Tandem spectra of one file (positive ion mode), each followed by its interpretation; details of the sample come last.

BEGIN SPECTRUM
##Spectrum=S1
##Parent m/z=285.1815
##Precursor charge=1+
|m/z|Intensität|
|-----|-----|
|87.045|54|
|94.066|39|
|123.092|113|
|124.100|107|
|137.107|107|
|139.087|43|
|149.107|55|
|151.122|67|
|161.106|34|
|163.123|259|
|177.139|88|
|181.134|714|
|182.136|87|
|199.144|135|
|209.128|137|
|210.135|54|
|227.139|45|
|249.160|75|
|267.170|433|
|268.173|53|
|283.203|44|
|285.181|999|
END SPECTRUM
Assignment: The ion is C14H25N2O4+. Observed at 3.4 min.
Assigned peaks: 87.045 C4H7O2+ | 94.066 C6H8N+ | 123.092 C7H11N2+ | 137.107 C8H13N2+ | 139.087 C7H11N2O+ | 149.107 C9H13N2+ | 151.122 C9H15N2+ | 163.123 C10H15N2+ | 177.139 C11H17N2+ | 181.134 C10H17N2O+ | 199.144 C10H19N2O2+ loss of C4H6O2 | 209.128 C11H17N2O2+ loss of C3H8O2 | 227.139 C11H19N2O3+ loss of C3H6O | 249.160 C14H21N2O2+ loss of 2 H2O | 267.170 C14H23N2O3+ loss of H2O | 285.181 C14H25N2O4+ precursor

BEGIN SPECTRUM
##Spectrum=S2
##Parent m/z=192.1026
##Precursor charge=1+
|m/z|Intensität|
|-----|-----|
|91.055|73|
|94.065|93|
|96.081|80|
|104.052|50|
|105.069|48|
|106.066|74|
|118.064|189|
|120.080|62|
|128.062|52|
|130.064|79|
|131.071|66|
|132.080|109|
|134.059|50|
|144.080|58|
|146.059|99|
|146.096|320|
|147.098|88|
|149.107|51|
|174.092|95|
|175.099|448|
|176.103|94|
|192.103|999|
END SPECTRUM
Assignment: The ion is C11H14NO2+. Observed at 3.4 min.
Assigned peaks: 91.055 C7H7+ | 94.065 C6H8N+ loss of C5H6O2 | 96.081 C6H10N+ loss of C5H4O2 | 105.069 C8H9+ loss of C3H5NO2 | 106.066 C7H8N+ loss of C4H6O2 | 118.064 C8H8N+ loss of C3H6O2 | 120.080 C8H10N+ loss of C3H4O2 | 128.062 C10H8+• | 130.064 C9H8N+ loss of C2H6O2 | 132.080 C9H10N+ loss of C2H4O2 | 134.059 C8H8NO+ loss of C3H6O | 144.080 C10H10N+ loss of CH4O2 | 146.059 C9H8NO+ loss of C2H6O | 146.096 C10H12N+ loss of CH2O2 | 174.092 C11H12NO+ loss of H2O | 175.099 C11H13NO+• | 192.103 C11H14NO2+ precursor

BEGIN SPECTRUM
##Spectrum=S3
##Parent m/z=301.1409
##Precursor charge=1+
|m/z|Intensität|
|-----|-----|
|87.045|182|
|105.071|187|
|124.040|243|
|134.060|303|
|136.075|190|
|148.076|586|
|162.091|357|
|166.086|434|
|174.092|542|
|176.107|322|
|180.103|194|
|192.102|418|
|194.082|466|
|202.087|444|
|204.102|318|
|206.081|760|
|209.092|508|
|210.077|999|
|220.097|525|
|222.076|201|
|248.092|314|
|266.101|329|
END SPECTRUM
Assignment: The ion is C13H21N2O6+. Observed at 3.5 min.
Assigned peaks: 87.045 C4H7O2+ | 124.040 C6H6NO2+ | 134.060 C8H8NO+ | 136.075 C8H10NO+ | 148.076 C9H10NO+ | 162.091 C10H12NO+ | 166.086 C9H12NO2+ | 174.092 C11H12NO+ | 176.107 C11H14NO+ | 180.103 C10H14NO2+ | 192.102 C11H14NO2+ | 194.082 C10H12NO3+ | 202.087 C12H12NO2+ loss of CH9NO4 | 204.102 C12H14NO2+ loss of CH7NO4 | 206.081 C11H12NO3+ loss of C2H9NO3 | 209.092 C10H13N2O3+ loss of C3H8O3 | 210.077 C10H12NO4+ loss of C3H9NO2 | 220.097 C12H14NO3+ loss of CH7NO3 | 222.076 C11H12NO4+ loss of C2H9NO2 | 248.092 C13H14NO4+ loss of 2 H2O + NH3 | 266.101 C13H16NO5+ loss of H2O + NH3

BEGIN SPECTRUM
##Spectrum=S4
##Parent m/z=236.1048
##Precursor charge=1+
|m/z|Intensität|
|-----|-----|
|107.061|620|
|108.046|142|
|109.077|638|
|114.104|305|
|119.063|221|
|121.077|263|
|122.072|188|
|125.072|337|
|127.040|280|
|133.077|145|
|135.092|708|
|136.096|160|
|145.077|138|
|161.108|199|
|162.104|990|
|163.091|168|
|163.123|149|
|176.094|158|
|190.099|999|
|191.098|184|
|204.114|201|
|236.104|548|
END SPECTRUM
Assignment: The ion is C11H14N3O3+. Observed at 3.7 min.
Assigned peaks: 107.061 C6H7N2+ | 109.077 C6H9N2+ | 121.077 C7H9N2+ | 125.072 C6H9N2O+ | 127.040 C6H7O3+ | 133.077 C8H9N2+ | 145.077 C9H9N2+ loss of C2H5NO3 | 161.108 C10H13N2+ loss of CHNO3 | 176.094 C10H12N2O+• | 190.099 C10H12N3O+ loss of CH2O2 | 236.104 C11H14N3O3+ precursor

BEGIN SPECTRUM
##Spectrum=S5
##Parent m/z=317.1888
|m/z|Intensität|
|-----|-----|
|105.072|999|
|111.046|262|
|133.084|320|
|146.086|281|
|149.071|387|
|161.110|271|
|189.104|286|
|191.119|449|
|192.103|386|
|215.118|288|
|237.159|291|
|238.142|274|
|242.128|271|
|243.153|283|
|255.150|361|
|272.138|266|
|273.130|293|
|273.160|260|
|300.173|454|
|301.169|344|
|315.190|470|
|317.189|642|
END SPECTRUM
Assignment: Not annotated. Observed at 4.0 min.

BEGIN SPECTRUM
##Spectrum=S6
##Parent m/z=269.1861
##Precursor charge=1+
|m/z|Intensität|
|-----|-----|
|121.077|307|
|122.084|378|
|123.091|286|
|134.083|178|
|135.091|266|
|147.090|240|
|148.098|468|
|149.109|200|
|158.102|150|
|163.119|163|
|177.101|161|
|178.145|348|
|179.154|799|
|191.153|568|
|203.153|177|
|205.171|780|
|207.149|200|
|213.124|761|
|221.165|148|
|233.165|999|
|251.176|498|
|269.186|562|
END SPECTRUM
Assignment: C14H25N2O3+; most likely C14H24N2O3 as [M+H]+. No structure assigned. Likely class: Diazines. Observed at 5.4 min.
Assigned peaks: 122.084 C7H10N2+• | 123.091 C7H11N2+ | 134.083 C8H10N2+• | 178.145 C11H18N2+• | 179.154 C11H19N2+ loss of C3H6O3 | 191.153 C12H19N2+ loss of C2H6O3 | 203.153 C13H19N2+ loss of CH6O3 | 205.171 C13H21N2+ loss of CH2O2 + H2O | 207.149 C12H19N2O+ loss of C2H6O2 | 213.124 C10H17N2O3+ loss of C4H8 | 221.165 C13H21N2O+ loss of CH4O2 | 233.165 C14H21N2O+ loss of 2 H2O | 251.176 C14H23N2O2+ loss of H2O | 269.186 C14H25N2O3+ precursor

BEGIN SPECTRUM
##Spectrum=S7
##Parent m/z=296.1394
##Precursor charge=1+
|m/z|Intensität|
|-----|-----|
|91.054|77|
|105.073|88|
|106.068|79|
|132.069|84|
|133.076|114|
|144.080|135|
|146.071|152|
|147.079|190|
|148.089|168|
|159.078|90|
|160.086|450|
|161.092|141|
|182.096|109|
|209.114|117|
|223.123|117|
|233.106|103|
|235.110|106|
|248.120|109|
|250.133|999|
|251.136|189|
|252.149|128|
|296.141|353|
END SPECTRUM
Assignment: The ion is C17H18N3O2+. Observed at 5.5 min.
Assigned peaks: 91.054 C7H7+ | 133.076 C8H9N2+ | 144.080 C10H10N+ | 146.071 C8H8N3+ | 148.089 C10H12O+• | 160.086 C9H10N3+ | 182.096 C13H12N+ | 223.123 C15H15N2+ loss of C2H3NO2 | 233.106 C16H13N2+ loss of CH5NO2 | 248.120 C16H14N3+ loss of CH4O2 | 250.133 C16H16N3+ loss of CH2O2 | 252.149 C16H18N3+ loss of CO2 | 296.141 C17H18N3O2+ precursor

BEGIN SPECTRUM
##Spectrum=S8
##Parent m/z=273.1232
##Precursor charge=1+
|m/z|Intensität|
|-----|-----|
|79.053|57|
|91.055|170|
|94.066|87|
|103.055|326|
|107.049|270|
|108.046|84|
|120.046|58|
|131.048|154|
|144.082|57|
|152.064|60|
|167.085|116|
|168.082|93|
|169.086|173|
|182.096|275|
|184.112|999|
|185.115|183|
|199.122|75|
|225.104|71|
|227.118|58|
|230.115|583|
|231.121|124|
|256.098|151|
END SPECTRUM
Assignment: C15H17N2O3+; most likely C15H16N2O3 as [M+H]+. No structure assigned. Observed at 5.8 min.
Assigned peaks: 91.055 C7H7+ | 94.066 C6H8N+ | 103.055 C8H7+ | 107.049 C7H7O+ | 131.048 C9H7O+ | 167.085 C13H11+ | 168.082 C12H10N+ | 169.086 C9H13O3+ | 182.096 C13H12N+ loss of C2H5NO3 | 184.112 C13H14N+ loss of C2H3NO3 | 199.122 C13H15N2+ loss of C2H2O3 | 225.104 C14H13N2O+ loss of CH4O2 | 227.118 C14H15N2O+ loss of CH2O2 | 256.098 C15H14NO3+ loss of NH3

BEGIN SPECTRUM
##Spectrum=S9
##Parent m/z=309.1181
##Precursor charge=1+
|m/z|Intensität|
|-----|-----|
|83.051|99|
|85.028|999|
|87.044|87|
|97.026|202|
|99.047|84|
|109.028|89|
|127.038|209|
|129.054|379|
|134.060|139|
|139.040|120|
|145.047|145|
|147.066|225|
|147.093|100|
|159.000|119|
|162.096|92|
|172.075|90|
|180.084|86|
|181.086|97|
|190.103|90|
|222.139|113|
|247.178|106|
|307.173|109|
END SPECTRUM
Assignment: The ion is C12H21O9+. Observed at 5.8 min.
Assigned peaks: 85.028 C4H5O2+ | 87.044 C4H7O2+ | 109.028 C6H5O2+ | 127.038 C6H7O3+ | 129.054 C6H9O3+ | 147.066 C6H11O4+ | 181.086 C10H13O3+
Candidates, with the chance of each: 0.23 Neohesperidose, CC1OC(OC2C(O)OC(CO)C(O)C2O)C(O)C(O)C1O as [M+H-H2O]+ | 0.04 OC=C1CCC(CO)(OC2OC(CO)C(O)C(O)C2O)O1 as [M+H]+ | 0.03 OCC1OC(OC2C(CO)OCC(O)C2O)C(O)C(O)C1O as [M+H-H2O]+ | 0.70 something else

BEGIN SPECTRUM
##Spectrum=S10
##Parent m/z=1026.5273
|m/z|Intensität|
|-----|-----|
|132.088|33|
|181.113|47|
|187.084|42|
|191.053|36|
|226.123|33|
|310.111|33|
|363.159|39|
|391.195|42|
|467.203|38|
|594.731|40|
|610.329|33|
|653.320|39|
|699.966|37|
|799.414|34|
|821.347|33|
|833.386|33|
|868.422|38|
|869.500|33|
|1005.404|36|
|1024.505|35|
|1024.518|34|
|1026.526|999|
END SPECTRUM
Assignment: No confident match or formula. Observed at 5.9 min.

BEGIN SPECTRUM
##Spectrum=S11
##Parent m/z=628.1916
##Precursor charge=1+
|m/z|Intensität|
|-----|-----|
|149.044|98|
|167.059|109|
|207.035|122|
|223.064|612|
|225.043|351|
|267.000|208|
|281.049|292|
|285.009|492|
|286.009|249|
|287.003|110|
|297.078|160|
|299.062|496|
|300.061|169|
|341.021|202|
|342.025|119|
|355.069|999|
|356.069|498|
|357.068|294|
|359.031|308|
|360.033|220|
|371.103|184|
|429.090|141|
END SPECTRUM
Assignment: Level 4: C27H34NO16+. Observed at 12.0 min.
Assigned peaks: 149.044 C5H9O5+ | 223.064 C14H9NO2+• | 225.043 C13H7NO3+• | 267.000 C7H7O11+ | 281.049 C9H13O10+ | 285.009 C7H9O12+ | 287.003 C10H7O10+ | 297.078 C20H11NO2+• | 299.062 C9H15O11+ | 300.061 C16H12O6+• | 355.069 C8H19O15+ | 356.069 C7H18NO15+ | 357.068 C11H17O13+ | 359.031 C9H13NO14+• | 360.033 C16H10NO9+

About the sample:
Organism or sample type: Solanum tuberosum
MS platform: maXis Impact
Preparation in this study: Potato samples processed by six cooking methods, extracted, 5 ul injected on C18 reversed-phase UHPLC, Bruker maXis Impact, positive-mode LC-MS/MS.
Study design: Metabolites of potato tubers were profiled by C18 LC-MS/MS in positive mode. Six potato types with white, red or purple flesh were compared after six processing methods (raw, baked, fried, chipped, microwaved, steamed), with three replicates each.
Treatment: Chips
Method: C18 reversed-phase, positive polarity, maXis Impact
Material: potato tuber
Flesh color: White
Strain: Russet Burbank
Data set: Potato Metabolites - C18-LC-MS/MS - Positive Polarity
Keywords: Potato metabolites
